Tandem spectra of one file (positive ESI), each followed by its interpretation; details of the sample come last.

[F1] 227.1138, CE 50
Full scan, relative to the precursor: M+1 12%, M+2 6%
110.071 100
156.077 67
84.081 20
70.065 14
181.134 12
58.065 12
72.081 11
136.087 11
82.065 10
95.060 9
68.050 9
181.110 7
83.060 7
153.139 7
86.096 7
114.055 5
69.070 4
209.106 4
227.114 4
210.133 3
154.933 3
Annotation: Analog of Histidinyl-Leucine (CC(C)CC(NC(=O)C(N)Cc1c[nH]cn1)C(=O)O); mass difference -42.0470, -C3H6. That gives C9H14N4O3 ([M+H]+). The scaffold is a hypothesis. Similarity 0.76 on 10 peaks. It comes off at 788 s.
Peaks: 227.114: C9H15N4O3+ precursor; 156.077: C6H10N3O2+ (loss of C3H5NO); 136.087: C7H10N3+ (loss of C2H5NO3); 110.071: C5H8N3+; 95.060: C5H7N2+; 86.096: C5H12N+; 84.081: C5H10N+; 83.060: C4H7N2+; 72.081: C4H10N+; 70.065: C4H8N+; 69.070: C5H9+

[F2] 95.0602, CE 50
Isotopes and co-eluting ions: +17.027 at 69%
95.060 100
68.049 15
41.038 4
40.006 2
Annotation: Likely formula C5H6N2 ([M+H]+, ion C5H7N2+). Estimated probability 0.91. It comes off at 712 s.
Candidates for C5H6N2 [M+H]+, with the chance of each: 1-Vinylimidazole, C=Cn1ccnc1 21%; 3-Pyridinamine, Nc1cccnc1 4%; none of these 75%
Peaks: 95.060: C5H7N2+ precursor; 68.049: C4H6N+ (loss of HCN); 41.038: C3H5+ (loss of C2H2N2)

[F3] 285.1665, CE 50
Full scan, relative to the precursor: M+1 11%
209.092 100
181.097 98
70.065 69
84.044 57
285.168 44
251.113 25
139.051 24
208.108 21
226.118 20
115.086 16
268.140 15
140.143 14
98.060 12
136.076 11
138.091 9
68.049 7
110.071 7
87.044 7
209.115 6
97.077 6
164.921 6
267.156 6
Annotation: Likely formula C11H20N6O3 ([M+H]+, ion C11H21N6O3+). Estimated probability 0.86. It comes off at 532 s.
Candidates for C11H20N6O3 [M+H]+, with the chance of each: N=C(N)NCCCC1NC(=O)C(CCC(N)=O)NC1=O (in silico) 14%; none of these 86%
Peaks: 285.168: C11H21N6O3+ precursor; 268.140: C11H18N5O3+ (loss of NH3); 267.156: C11H19N6O2+ (loss of H2O); 226.118: C10H16N3O3+ (loss of CH5N3); 208.108: C10H14N3O2+ (loss of CH7N3O); 181.097: C9H13N2O2+; 139.051: C6H7N2O2+; 138.091: C8H12NO+; 136.076: C8H10NO+; 115.086: C5H11N2O+; 110.071: C5H8N3+; 98.060: C5H8NO+; 97.077: C5H9N2+; 87.044: C4H7O2+; 84.044: C4H6NO+; 70.065: C4H8N+; 68.049: C4H6N+

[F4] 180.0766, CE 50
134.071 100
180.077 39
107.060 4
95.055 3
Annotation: Likely formula C8H9N3O2 ([M+H]+, ion C8H10N3O2+). Estimated probability 0.91. It comes off at 728 s.
Candidates for C8H9N3O2 [M+H]+, with the chance of each: 5,6,7,8-tetrahydropyrido[3,4-b]pyrazine-7-carboxylic acid, O=C(O)C1Cc2nccnc2CN1 40%; 4,5,6-triaminobenzene-1,3-dicarbaldehyde, Nc1c(C=O)cc(C=O)c(N)c1N 4%; none of these 56%
Peaks: 180.077: C8H10N3O2+ precursor; 134.071: C7H8N3+ (loss of CH2O2); 107.060: C6H7N2+ (loss of C2H3NO2)

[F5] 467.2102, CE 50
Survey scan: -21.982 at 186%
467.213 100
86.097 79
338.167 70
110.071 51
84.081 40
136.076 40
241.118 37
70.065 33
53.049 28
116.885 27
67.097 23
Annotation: Likely formula C19H32N4O8 ([M+Na]+, ion C19H32N4NaO8+). Another ion of the same compound would help confirm this. Estimated probability 0.93. It comes off at 527 s.
Peaks: 467.213: C19H32N4NaO8+ precursor; 338.167: C14H25N3NaO5+; 241.118: C11H17N2O4+; 136.076: C8H10NO+; 110.071: C5H8N3+; 86.097: C5H12N+; 84.081: C5H10N+; 70.065: C4H8N+

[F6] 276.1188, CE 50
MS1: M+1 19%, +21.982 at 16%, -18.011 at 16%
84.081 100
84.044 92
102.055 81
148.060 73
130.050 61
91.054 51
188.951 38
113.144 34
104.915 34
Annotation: The ion is C10H18N3O6+. Class: Carboxylic acids and derivatives. Estimated probability 0.97. It comes off at 690 s.
Peaks: 148.060: C5H10NO4+; 130.050: C5H8NO3+; 102.055: C4H8NO2+; 91.054: C7H7+; 84.081: C5H10N+; 84.044: C4H6NO+

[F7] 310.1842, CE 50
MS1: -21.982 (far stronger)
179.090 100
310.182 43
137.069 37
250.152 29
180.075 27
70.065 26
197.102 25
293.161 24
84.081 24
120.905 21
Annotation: Likely formula C12H25N5O3 ([M+Na]+, ion C12H25N5NaO3+). Class: Carboxylic acids and derivatives. Estimated probability 0.95. It comes off at 639 s.
Peaks: 310.182: C12H25N5NaO3+ precursor; 250.152: C11H21N3NaO2+ (loss of CH4N2O); 180.075: C6H11N3NaO2+; 179.090: C6H12N4NaO+; 137.069: C5H10N2NaO+; 84.081: C5H10N+; 70.065: C4H8N+

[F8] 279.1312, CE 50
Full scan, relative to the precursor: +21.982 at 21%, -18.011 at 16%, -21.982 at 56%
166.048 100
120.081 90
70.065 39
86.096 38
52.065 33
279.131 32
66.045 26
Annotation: The ion is C12H20N2NaO4+. Another ion of the same compound would help confirm this. Estimated probability 0.98. It comes off at 499 s.
Peaks: 279.131: C12H20N2NaO4+ precursor; 166.048: C6H9NNaO3+; 120.081: C8H10N+; 86.096: C5H12N+; 70.065: C4H8N+

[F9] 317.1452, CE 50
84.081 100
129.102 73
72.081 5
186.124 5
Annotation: The ion is C12H21N4O6+. Another ion of the same compound would help confirm this. Estimated probability 0.95. It comes off at 702 s.
Peaks: 186.124: C8H16N3O2+; 129.102: C6H13N2O+; 84.081: C5H10N+; 72.081: C4H10N+

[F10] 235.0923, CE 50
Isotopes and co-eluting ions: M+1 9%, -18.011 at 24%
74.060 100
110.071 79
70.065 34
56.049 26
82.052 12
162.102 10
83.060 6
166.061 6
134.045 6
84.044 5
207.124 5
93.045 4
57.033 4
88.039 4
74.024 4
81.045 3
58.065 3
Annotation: Likely formula C8H14N2O6 ([M+H]+, ion C8H15N2O6+). Estimated probability 0.97. It comes off at 711 s.
Candidates for C8H14N2O6 [M+H]+, with the chance of each: Thr-Asp, CC(O)C(N)C(=O)NC(CC(=O)O)C(=O)O 43%; none of these 57%
Peaks: 134.045: C4H8NO4+; 93.045: C5H5N2+; 84.044: C4H6NO+; 83.060: C4H7N2+; 74.060: C3H8NO+; 70.065: C4H8N+; 57.033: C3H5O+; 56.049: C3H6N+

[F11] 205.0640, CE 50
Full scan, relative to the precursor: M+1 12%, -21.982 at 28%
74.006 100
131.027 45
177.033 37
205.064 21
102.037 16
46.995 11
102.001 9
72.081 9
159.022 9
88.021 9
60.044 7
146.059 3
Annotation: The ion is C7H13N2O3S+. Class: Carboxylic acids and derivatives. Estimated probability 0.97. It comes off at 489 s.
Peaks: 205.064: C7H13N2O3S+ precursor; 177.033: C5H9N2O3S+ (loss of C2H4); 159.022: C5H7N2O2S+ (loss of C2H6O); 131.027: C4H7N2OS+ (loss of C3H6O2); 102.037: C4H8NS+; 102.001: C3H4NOS+; 88.021: C3H6NS+; 74.006: C2H4NS+; 72.081: C4H10N+; 60.044: C2H6NO+; 46.995: CH3S+

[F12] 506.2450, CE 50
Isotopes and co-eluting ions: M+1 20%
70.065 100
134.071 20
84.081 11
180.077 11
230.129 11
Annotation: Likely formula C10H16N2O5 ([2M+NH4]+, ion C20H36N5O10+). Class: Carboxylic acids and derivatives. Another ion of the same compound would help confirm this. Estimated probability 0.92. It comes off at 766 s.
Peaks: 230.129: C13H16N3O+; 180.077: C8H10N3O2+; 134.071: C7H8N3+; 84.081: C5H10N+; 70.065: C4H8N+

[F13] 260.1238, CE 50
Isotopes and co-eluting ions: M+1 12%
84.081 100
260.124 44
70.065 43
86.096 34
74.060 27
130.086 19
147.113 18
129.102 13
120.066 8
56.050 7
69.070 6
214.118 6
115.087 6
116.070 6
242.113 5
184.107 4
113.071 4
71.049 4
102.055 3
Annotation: The ion is C10H18N3O5+. Class: Carboxylic acids and derivatives. Estimated probability 0.99. It comes off at 610 s.
Peaks: 260.124: C10H18N3O5+ precursor; 242.113: C10H16N3O4+ (loss of H2O); 214.118: C9H16N3O3+ (loss of CH2O2); 184.107: C8H14N3O2+ (loss of C2H4O3); 147.113: C6H15N2O2+; 130.086: C6H12NO2+; 129.102: C6H13N2O+; 120.066: C4H10NO3+; 116.070: C5H10NO2+; 115.087: C5H11N2O+; 86.096: C5H12N+; 84.081: C5H10N+; 74.060: C3H8NO+; 70.065: C4H8N+; 69.070: C5H9+; 56.050: C3H6N+

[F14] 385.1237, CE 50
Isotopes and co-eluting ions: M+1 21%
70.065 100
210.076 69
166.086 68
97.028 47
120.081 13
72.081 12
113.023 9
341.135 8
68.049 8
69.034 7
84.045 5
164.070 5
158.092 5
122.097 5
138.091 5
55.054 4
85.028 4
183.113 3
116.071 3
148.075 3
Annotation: Ion C16H21N2O9+; neutral C16H20N2O9, RDBE 8; structure open. It comes off at 482 s.
Peaks: 341.135: C15H21N2O7+ (loss of CO2); 210.076: C10H12NO4+; 166.086: C9H12NO2+; 164.070: C9H10NO2+; 138.091: C8H12NO+; 122.097: C8H12N+; 120.081: C8H10N+; 113.023: C5H5O3+; 97.028: C5H5O2+; 84.045: C4H6NO+; 72.081: C4H10N+; 70.065: C4H8N+; 69.034: C4H5O+; 68.049: C4H6N+; 55.054: C4H7+

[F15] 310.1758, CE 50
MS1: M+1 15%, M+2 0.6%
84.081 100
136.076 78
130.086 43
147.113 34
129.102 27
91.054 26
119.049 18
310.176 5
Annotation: The ion is C15H24N3O4+. Class: Carboxylic acids and derivatives. Estimated probability 1.00. It comes off at 762 s.
Peaks: 310.176: C15H24N3O4+ precursor; 147.113: C6H15N2O2+; 136.076: C8H10NO+; 130.086: C6H12NO2+; 129.102: C6H13N2O+; 119.049: C8H7O+; 91.054: C7H7+; 84.081: C5H10N+

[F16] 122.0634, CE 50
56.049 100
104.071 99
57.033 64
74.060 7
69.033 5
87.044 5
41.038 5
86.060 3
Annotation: The ion is C4H12NOS+. Another ion of the same compound would help confirm this. Estimated probability 0.94. It comes off at 542 s.
Peaks: 74.060: C3H8NO+ (loss of CH4S); 57.033: C3H5O+ (loss of CH7NS); 56.049: C3H6N+ (loss of CH6OS); 41.038: C3H5+ (loss of CH7NOS)

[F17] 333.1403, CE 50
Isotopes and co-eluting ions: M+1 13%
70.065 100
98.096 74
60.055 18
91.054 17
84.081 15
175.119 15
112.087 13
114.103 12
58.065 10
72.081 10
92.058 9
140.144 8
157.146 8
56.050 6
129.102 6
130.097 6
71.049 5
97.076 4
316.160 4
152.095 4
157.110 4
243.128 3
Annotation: Level 4: C12H20N4O7 | [M+H]+. It comes off at 855 s.
Peaks: 175.119: C6H15N4O2+; 140.144: C9H18N+; 130.097: C5H12N3O+; 129.102: C6H13N2O+; 114.103: C5H12N3+; 112.087: C5H10N3+; 98.096: C6H12N+; 97.076: C5H9N2+; 91.054: C7H7+; 84.081: C5H10N+; 72.081: C4H10N+; 71.049: C4H7O+; 70.065: C4H8N+; 58.065: C3H8N+; 56.050: C3H6N+

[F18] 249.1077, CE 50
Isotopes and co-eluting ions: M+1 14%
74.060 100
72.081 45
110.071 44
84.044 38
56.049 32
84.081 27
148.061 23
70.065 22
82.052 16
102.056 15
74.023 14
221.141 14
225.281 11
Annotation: Likely formula C9H16N2O6 ([M+H]+, ion C9H17N2O6+). Estimated probability 0.96. It comes off at 759 s.
Candidates for C9H16N2O6 [M+H]+, with the chance of each: Thr-Glu, CC(O)C(N)C(=O)NC(CCC(=O)O)C(=O)O 52%; gamma-glutamylthreonine, CC(O)C(NC(=O)CCC(N)C(=O)O)C(=O)O 5%; none of these 43%
Peaks: 148.061: C5H10NO4+; 102.056: C4H8NO2+; 84.081: C5H10N+; 84.044: C4H6NO+; 74.060: C3H8NO+; 74.023: C2H4NO2+; 72.081: C4H10N+; 70.065: C4H8N+; 56.049: C3H6N+

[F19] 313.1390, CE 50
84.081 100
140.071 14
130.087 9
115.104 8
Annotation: The ion is C14H21N2O6+. Estimated probability 0.99. It comes off at 875 s.
Peaks: 140.071: C7H10NO2+; 130.087: C6H12NO2+; 84.081: C5H10N+

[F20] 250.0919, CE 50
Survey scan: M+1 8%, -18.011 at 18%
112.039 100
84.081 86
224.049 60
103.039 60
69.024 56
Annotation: The ion is C9H16NO7+. Estimated probability 0.95. It comes off at 810 s.
Candidates for C9H17NO8 [M+H-H2O]+, with the chance of each: Neuraminic acid, NC1C(O)CC(O)(C(=O)O)OC1C(O)C(O)CO 14%; none of these 86%
Peaks: 112.039: C5H6NO2+; 103.039: C4H7O3+; 84.081: C5H10N+

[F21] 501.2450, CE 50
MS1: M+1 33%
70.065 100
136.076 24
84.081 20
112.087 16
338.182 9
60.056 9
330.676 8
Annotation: Likely formula C24H32N6O6 ([M+H]+, ion C24H33N6O6+). Estimated probability 0.97. It comes off at 711 s.
Candidates for C24H32N6O6 [M+H]+, with the chance of each: Arg-Tyr-Tyr, NC(N)=NCCCC(N)C(=O)NC(Cc1ccc(O)cc1)C(=O)NC(Cc1ccc(O)cc1)C(=O)O 49%; none of these 51%
Peaks: 338.182: C15H24N5O4+; 136.076: C8H10NO+; 112.087: C5H10N3+; 84.081: C5H10N+; 70.065: C4H8N+

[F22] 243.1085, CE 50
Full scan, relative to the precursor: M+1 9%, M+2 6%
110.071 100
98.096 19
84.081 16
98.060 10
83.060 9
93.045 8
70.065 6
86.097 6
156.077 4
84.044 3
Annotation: The ion is C9H15N4O4+. Estimated probability 1.00. It comes off at 814 s.
Peaks: 110.071: C5H8N3+; 98.096: C6H12N+; 98.060: C5H8NO+; 93.045: C5H5N2+; 86.097: C5H12N+; 84.081: C5H10N+; 83.060: C4H7N2+; 70.065: C4H8N+

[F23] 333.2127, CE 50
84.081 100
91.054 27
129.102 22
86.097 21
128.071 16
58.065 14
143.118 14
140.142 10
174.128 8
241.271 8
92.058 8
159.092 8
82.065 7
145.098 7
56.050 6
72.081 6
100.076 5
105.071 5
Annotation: The ion is C14H29N4O5+. Another ion of the same compound would help confirm this. Estimated probability 0.91. It comes off at 737 s.
Peaks: 174.128: C12H16N+; 159.092: C10H11N2+; 145.098: C6H13N2O2+; 143.118: C7H15N2O+; 140.142: C9H18N+; 129.102: C6H13N2O+; 128.071: C6H10NO2+; 105.071: C8H9+; 100.076: C5H10NO+; 91.054: C7H7+; 86.097: C5H12N+; 84.081: C5H10N+; 82.065: C5H8N+; 72.081: C4H10N+; 58.065: C3H8N+; 56.050: C3H6N+

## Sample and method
Source: Escherichia coli
Mass spectrometer: Thermo Orbitrap Exploris 240
Sample metadata: time: 0 h; dose: 4x MIC; material: culture supernatant; strain: clinical isolate
Title: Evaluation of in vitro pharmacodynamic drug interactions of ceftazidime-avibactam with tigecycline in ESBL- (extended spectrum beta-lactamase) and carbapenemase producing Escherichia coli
